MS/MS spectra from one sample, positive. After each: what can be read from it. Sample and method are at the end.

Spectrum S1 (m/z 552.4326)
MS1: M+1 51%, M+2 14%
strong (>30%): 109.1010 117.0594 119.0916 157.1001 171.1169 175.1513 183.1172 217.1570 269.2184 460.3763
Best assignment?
Unassigned. tR 5.6 min. CE 20.

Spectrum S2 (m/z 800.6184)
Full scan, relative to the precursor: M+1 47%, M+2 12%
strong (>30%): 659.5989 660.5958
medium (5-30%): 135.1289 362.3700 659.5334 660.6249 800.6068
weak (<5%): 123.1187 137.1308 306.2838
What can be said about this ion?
Lipid: PE 40:2 (C45H86NO8P, [M+H]+). tR 5.6 min. CE 20.

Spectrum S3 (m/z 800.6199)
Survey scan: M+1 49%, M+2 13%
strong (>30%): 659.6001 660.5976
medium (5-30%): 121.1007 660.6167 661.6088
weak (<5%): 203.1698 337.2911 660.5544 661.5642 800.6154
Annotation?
PE 40:2, C45H86NO8P, [M+H]+; phosphatidylethanolamine by its class-specific fragments. Sum composition; the individual chains are not resolved. tR 5.6 min. CE 20.

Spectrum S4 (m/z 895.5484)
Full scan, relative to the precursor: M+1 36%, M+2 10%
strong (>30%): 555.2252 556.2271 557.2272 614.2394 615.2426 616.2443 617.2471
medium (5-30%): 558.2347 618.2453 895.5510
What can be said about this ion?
Unassigned. tR 5.6 min. CE 20.

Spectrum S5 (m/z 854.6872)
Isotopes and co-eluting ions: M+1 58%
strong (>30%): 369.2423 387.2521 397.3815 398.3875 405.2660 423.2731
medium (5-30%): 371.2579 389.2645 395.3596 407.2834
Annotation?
Composition C53H92NO7+; not identified further. Likely class: Steroids and steroid derivatives. (p = 0.92). tR 5.7 min. CE 20.

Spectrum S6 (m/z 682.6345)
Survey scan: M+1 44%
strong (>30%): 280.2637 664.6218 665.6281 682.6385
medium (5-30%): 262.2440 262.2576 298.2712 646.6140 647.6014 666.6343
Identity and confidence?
Likely formula C42H83NO5 ([M+H]+, ion C42H84NO5+). Likely class: Sphingolipids. (p = 0.95). tR 5.7 min. CE 20.

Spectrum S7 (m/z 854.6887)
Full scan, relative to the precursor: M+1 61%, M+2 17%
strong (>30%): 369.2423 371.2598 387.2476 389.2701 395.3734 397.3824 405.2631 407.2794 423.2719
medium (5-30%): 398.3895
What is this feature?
Composition C53H92NO7+; not identified further. Likely class: Steroids and steroid derivatives. (p = 0.90). tR 5.6 min. CE 20.

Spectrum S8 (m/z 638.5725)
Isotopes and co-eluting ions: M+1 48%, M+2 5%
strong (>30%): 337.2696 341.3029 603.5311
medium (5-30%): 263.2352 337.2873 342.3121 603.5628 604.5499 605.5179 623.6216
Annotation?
Lipid: DG 18:0_18:2 (C39H72O5, [M+NH4]+). tR 5.6 min. CE 20.

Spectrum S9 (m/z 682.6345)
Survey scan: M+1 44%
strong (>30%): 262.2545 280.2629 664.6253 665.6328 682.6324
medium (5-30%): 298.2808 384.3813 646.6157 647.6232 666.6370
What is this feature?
Likely formula C42H83NO5 ([M+H]+, ion C42H84NO5+). Likely class: Sphingolipids. (p = 0.97). tR 5.7 min. CE 20.

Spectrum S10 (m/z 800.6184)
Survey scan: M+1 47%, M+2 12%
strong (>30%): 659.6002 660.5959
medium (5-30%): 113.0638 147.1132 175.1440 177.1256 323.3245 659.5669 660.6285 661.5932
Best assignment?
Lipid: PE 40:2 (C45H86NO8P, [M+H]+). Sum composition; the individual chains are not resolved. tR 5.7 min. CE 20.

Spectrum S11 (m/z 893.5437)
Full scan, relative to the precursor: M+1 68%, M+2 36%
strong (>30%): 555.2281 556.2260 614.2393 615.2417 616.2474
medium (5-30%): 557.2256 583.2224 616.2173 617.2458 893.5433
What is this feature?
Unassigned. tR 5.7 min. CE 20.

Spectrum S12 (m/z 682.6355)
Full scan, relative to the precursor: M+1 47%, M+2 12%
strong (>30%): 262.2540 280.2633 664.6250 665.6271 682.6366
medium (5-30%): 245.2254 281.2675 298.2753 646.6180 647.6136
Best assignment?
Likely formula C42H83NO5 ([M+H]+, ion C42H84NO5+). Likely class: Sphingolipids. (p = 0.97). tR 5.7 min. CE 20.

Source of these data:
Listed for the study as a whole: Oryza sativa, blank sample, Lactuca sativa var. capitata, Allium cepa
Acquired on: Waters Xevo G2 Q-Tof
Sample: organism: Cucumis melo var. cantalupo; growth med: soil (promix and vermiculite); cultivar: Panna
Dataset: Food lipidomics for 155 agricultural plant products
